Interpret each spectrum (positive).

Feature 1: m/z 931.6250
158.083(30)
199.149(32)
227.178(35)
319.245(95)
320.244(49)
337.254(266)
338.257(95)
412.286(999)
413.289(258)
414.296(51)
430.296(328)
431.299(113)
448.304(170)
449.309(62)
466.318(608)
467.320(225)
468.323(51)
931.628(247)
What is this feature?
Ion formula C52H87N2O12+; adduct and structure open. tR 3.0 min.
Peak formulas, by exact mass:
- 931.628 C52H87N2O12+ (precursor)
- 466.318 C26H44NO6+
- 448.304 C26H42NO5+
- 430.296 C26H40NO4+
- 412.286 C26H38NO3+
- 337.254 C24H33O+
- 320.244 C16H34NO5+

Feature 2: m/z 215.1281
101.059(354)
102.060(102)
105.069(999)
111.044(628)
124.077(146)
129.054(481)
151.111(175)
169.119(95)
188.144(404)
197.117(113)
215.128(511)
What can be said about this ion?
Best ion formula, uncertain: C11H19O4+. tR 3.2 min.
Peak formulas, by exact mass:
- 215.128 C11H19O4+ (precursor)
- 197.117 C11H17O3+ (H2O lost)
- 151.111 C10H15O+ (CH2O2 + H2O lost)
- 129.054 C6H9O3+ (C5H10O lost)
- 111.044 C6H7O2+
- 105.069 C8H9+
- 101.059 C5H9O2+
Ranked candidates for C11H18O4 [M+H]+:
- 3,3-dimethyl-1,5-dioxacycloundecane-6,11-dione, CC1(C)COC(=O)CCCCC(=O)OC1 (12%)
- 1,7-dioxacyclotridecane-8,13-dione, O=C1CCCCC(=O)OCCCCCO1 (6%)
- C=CCCCOC(=O)CCCCC(=O)O (in silico) (4%)
- other (78%)

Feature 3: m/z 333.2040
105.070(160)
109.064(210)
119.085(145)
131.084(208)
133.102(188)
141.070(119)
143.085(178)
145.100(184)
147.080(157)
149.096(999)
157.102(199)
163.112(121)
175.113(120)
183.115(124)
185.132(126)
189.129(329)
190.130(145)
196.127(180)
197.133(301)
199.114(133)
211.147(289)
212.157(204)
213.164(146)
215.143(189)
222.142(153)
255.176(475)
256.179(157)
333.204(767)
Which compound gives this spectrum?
Ion formula C20H29O4+; adduct and structure open. tR 3.7 min.
Peak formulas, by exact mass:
- 333.204 C20H29O4+ (precursor)
- 255.176 C18H23O+ (C2H6O3 lost)
- 222.142 C17H18+•
- 215.143 C15H19O+
- 213.164 C16H21+
- 211.147 C16H19+
- 197.133 C15H17+
- 185.132 C14H17+
- 175.113 C12H15O+
- 163.112 C11H15O+
- 157.102 C12H13+
- 149.096 C10H13O+
- 147.080 C10H11O+
- 145.100 C11H13+
- 143.085 C11H11+
- 141.070 C11H9+
- 133.102 C10H13+
- 119.085 C9H11+
- 109.064 C7H9O+
- 105.070 C8H9+

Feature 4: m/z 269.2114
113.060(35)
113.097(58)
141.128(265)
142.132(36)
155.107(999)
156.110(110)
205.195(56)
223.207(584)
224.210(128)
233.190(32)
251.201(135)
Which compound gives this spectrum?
Ion formula C16H29O3+; adduct and structure open. tR 4.9 min.
Peak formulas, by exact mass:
- 251.201 C16H27O2+ (H2O lost)
- 223.207 C15H27O+ (CH2O2 lost)
- 205.195 C15H25+ (CH2O2 + H2O lost)
- 155.107 C9H15O2+
- 141.128 C9H17O+
- 113.097 C7H13O+

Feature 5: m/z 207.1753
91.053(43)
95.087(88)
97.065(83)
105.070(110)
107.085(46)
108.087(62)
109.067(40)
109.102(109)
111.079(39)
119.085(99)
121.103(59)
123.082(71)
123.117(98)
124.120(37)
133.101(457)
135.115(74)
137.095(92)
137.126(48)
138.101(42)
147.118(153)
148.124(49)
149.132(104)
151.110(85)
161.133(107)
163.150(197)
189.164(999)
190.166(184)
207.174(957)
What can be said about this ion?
Ion formula C14H23O+; adduct and structure open. tR 5.4 min.
Peak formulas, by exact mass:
- 207.174 C14H23O+ (precursor)
- 189.164 C14H21+ (H2O lost)
- 161.133 C12H17+ (C2H6O lost)
- 149.132 C11H17+ (C3H6O lost)
- 137.095 C9H13O+ (C5H10 lost)
- 133.101 C10H13+ (C4H10O lost)
- 123.117 C9H15+ (C5H8O lost)
- 119.085 C9H11+ (C5H12O lost)
- 109.102 C8H13+ (C6H10O lost)
- 107.085 C8H11+
- 105.070 C8H9+
- 97.065 C6H9O+
- 91.053 C7H7+

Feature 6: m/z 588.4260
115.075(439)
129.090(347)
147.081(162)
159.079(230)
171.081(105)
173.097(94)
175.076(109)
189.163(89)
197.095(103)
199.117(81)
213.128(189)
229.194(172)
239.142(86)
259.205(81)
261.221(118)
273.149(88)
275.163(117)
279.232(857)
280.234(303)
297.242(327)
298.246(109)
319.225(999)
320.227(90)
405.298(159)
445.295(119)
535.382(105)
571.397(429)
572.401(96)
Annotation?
Ion C35H58NO6+, likely [M+NH4]+ of C35H54O6; structure open. tR 6.5 min.
Peak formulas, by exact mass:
- 571.397 C35H55O6+ (NH3 lost)
- 445.295 C27H41O5+
- 405.298 C25H41O4+
- 319.225 C20H31O3+
- 297.242 C18H33O3+
- 279.232 C18H31O2+
- 275.163 C17H23O3+
- 273.149 C17H21O3+
- 261.221 C18H29O+
- 259.205 C18H27O+
- 239.142 C17H19O+
- 229.194 C17H25+
- 213.128 C15H17O+
- 197.095 C14H13O+
- 189.163 C14H21+
- 175.076 C11H11O2+
- 171.081 C12H11O+
- 159.079 C11H11O+
- 147.081 C10H11O+
- 129.090 C7H13O2+
- 115.075 C6H11O2+

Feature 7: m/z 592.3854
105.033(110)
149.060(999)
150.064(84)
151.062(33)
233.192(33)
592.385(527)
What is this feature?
Ion C33H54NO8+, likely [M+NH4]+ of C33H50O8; structure open. tR 8.1 min.
Peak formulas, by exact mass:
- 592.385 C33H54NO8+ (precursor)
- 149.060 C9H9O2+
- 105.033 C7H5O+
Ranked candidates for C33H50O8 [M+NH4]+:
- CCCCCCCCc1ccc(OCCOCCOCCOCCOCCOCCOC(=O)c2ccccc2)cc1 (16%)
- CC(C)(C)CC(C)(C)c1ccc(OCCOCCOCCOCCOCCOCCOC(=O)c2ccccc2)cc1 (in silico) (15%)
- other (69%)

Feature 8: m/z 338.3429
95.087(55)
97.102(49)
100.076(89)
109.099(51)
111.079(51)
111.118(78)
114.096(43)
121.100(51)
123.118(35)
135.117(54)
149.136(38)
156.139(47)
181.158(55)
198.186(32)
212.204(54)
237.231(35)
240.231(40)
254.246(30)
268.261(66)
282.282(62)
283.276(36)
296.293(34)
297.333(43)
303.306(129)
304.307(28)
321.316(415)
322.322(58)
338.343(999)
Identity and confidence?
Ion C22H44NO+, likely [M+H]+ of C22H43NO; structure open. Likely class: Fatty Acyls. tR 10.1 min.
Peak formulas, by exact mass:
- 338.343 C22H44NO+ (precursor)
- 321.316 C22H41O+ (NH3 lost)
- 303.306 C22H39+ (H2O + NH3 lost)
- 296.293 C19H38NO+ (C3H6 lost)
- 254.246 C16H32NO+ (C6H12 lost)
- 240.231 C15H30NO+ (C7H14 lost)
- 198.186 C12H24NO+
- 181.158 C12H21O+
- 156.139 C9H18NO+
- 135.117 C10H15+
- 123.118 C9H15+
- 121.100 C9H13+
- 111.118 C8H15+
- 111.079 C7H11O+
- 100.076 C5H10NO+
- 97.102 C7H13+

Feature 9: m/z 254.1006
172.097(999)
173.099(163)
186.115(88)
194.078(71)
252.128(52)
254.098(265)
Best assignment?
Ion C10H17NNaO5+, likely [M+Na]+ of C10H17NO5; structure open. tR 10.1 min.
Peak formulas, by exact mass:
- 254.098 C10H17NNaO5+ (precursor)
- 194.078 C8H13NNaO3+ (C2H4O2 lost)
- 172.097 C8H14NO3+ (C2H3NaO2 lost)
Ranked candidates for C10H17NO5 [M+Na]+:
- 2-[acetyl(2-acetyloxyethyl)amino]ethyl acetate, CC(=O)OCCN(CCOC(C)=O)C(C)=O (42%)
- (2-acetamido-3-acetyloxybutyl) acetate, CC(=O)NC(COC(C)=O)C(C)OC(C)=O (4%)
- CC(=O)OCC(COC(C)=O)N(C)C(C)=O (in silico) (3%)
- other (51%)

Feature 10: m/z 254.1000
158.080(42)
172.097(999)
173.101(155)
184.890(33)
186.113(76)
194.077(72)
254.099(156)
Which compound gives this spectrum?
Ion C10H17NNaO5+, likely [M+Na]+ of C10H17NO5; structure open. tR 10.6 min.
Peak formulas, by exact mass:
- 254.099 C10H17NNaO5+ (precursor)
- 194.077 C8H13NNaO3+ (C2H4O2 lost)
- 186.113 C9H16NO3+ (CHNaO2 lost)
- 172.097 C8H14NO3+ (C2H3NaO2 lost)
- 158.080 C5H13NNaO3+ (C5H4O2 lost)
Ranked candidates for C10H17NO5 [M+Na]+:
- 2-[acetyl(2-acetyloxyethyl)amino]ethyl acetate, CC(=O)OCCN(CCOC(C)=O)C(C)=O (42%)
- (2-acetamido-3-acetyloxybutyl) acetate, CC(=O)NC(COC(C)=O)C(C)OC(C)=O (4%)
- CC(=O)OCC(COC(C)=O)N(C)C(C)=O (in silico) (3%)
- other (51%)

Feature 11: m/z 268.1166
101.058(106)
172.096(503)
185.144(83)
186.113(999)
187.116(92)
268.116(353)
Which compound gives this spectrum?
Ion C11H19NNaO5+, likely [M+Na]+ of C11H19NO5; structure open. tR 11.8 min.
Peak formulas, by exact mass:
- 268.116 C11H19NNaO5+ (precursor)
- 186.113 C9H16NO3+ (C2H3NaO2 lost)
- 172.096 C8H14NO3+ (C3H5NaO2 lost)
Ranked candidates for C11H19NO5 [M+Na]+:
- CCC(=O)OCCN(CCOC(C)=O)C(C)=O (in silico) (11%)
- 2-[formyl(2-propanoyloxyethyl)amino]ethyl propanoate, CCC(=O)OCCN(C=O)CCOC(=O)CC (9%)
- other (80%)

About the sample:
Sample origin: Cyanobacteria
Instrument: maXis
Study design: A library of fractions from cyanobacterial collections was profiled by LC-MS/MS for natural product discovery on plates 32, 33 and 34. Runs are fractions of different collections plus solvent blanks; no experimental groups are compared.
Data set: Cyanobacteria Plate 32 33 34
